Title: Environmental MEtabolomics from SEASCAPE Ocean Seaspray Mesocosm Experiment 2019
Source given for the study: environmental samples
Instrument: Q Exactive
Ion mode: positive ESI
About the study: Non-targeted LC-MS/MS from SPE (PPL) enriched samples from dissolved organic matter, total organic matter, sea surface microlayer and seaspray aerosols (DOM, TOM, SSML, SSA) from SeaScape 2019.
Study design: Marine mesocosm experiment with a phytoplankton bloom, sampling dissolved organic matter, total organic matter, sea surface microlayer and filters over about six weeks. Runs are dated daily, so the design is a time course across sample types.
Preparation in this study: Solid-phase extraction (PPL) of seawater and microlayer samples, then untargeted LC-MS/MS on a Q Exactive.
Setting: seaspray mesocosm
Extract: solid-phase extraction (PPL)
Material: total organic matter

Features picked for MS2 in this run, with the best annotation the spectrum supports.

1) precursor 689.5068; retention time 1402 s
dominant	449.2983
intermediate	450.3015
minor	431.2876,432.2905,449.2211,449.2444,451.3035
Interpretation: Likely formula C38H70N2O7 ([M+Na]+, ion C38H70N2NaO7+). Class: Carboxylic acids and derivatives.
Fragment ions: m/z 431.2876 C23H40N2NaO4+; m/z 449.2983 C23H42N2NaO5+
Structure candidates for C38H70N2O7 [M+Na]+, most likely first: COC(=O)C(CO)NC(=O)CNC(=O)CC(CCCCCCCCCCCC(C)C)OC(=O)CCC=CCCCCCCCC(C)C: 0.30; CCCCCC=CCCCCCCCC(=O)OC(CCCCCCCCC)CCCCCCCC(=O)NCC(=O)NC(CO)C(=O)O: 0.12; CC(C)CCCCCCCC=CCCC(=O)OC(CCCCCCCCCCCC(C)C)CC(=O)NCCC(=O)NC(CO)C(=O)O (in silico): 0.04; other: 0.54

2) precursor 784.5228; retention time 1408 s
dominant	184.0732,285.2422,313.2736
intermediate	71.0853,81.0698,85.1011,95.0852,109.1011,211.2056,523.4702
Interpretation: [M+NH4]+ of SQDG 14:0_16:0, C39H74O12S (rule-based lipid annotation). Branching and the place of the chain on the backbone are not determined.
Fragment ions: m/z 71.0853 C5H11+; m/z 81.0698 C6H9+; m/z 85.1011 C6H13+; m/z 95.0852 C7H11+; m/z 109.1011 C8H13+; m/z 211.2056 C14H27O+; m/z 285.2422 C17H33O3+; m/z 313.2736 C19H37O3+; m/z 523.4702 C33H63O4+

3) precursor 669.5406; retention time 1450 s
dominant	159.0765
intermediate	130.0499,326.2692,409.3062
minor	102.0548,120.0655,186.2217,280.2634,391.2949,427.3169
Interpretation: Likely formula C38H72N2O7 ([M+H]+, ion C38H73N2O7+). Class: Carboxylic acids and derivatives.
Fragment ions: m/z 120.0655 C4H10NO3+; m/z 130.0499 C5H8NO3+; m/z 159.0765 C6H11N2O3+; m/z 326.2692 C19H36NO3+; m/z 409.3062 C23H41N2O4+; m/z 427.3169 C23H43N2O5+
Structure candidates for C38H72N2O7 [M+H]+, most likely first: CC(C)CCCCCCCCCCCC(=O)OC(CCCCCCCCCCCC(C)C)CC(=O)NCC(=O)NC(C(=O)O)C(C)O: 0.30; other: 0.70

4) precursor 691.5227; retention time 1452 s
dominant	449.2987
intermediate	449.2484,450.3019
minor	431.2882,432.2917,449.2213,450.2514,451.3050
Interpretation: Likely formula C38H72N2O7 ([M+Na]+, ion C38H72N2NaO7+).
Fragment ions: m/z 431.2882 C23H40N2NaO4+; m/z 449.2987 C23H42N2NaO5+
Structure candidates for C38H72N2O7 [M+Na]+, most likely first: CC(C)CCCCCCCCCCCC(=O)OC(CCCCCCCCCCCC(C)C)CC(=O)NCCC(=O)NC(CO)C(=O)O: 0.10; COC(=O)C(CO)NC(=O)CNC(=O)CC(CCCCCCCCCCCC(C)C)OC(=O)CCCCCCCCCCCC(C)C (in silico): 0.10; CC(C)CCCCCCCCCCCC(=O)OC(CCCCCCCCCCCC(C)C)CC(=O)NCC(=O)NC(C(=O)O)C(C)O: 0.04; CC(C)CCCCCCCCCCCCC(CC(=O)NCC(=O)NC(CO)C(=O)O)OC(=O)CCCCCCCCCCCC(C)C (in silico): 0.03; other: 0.73
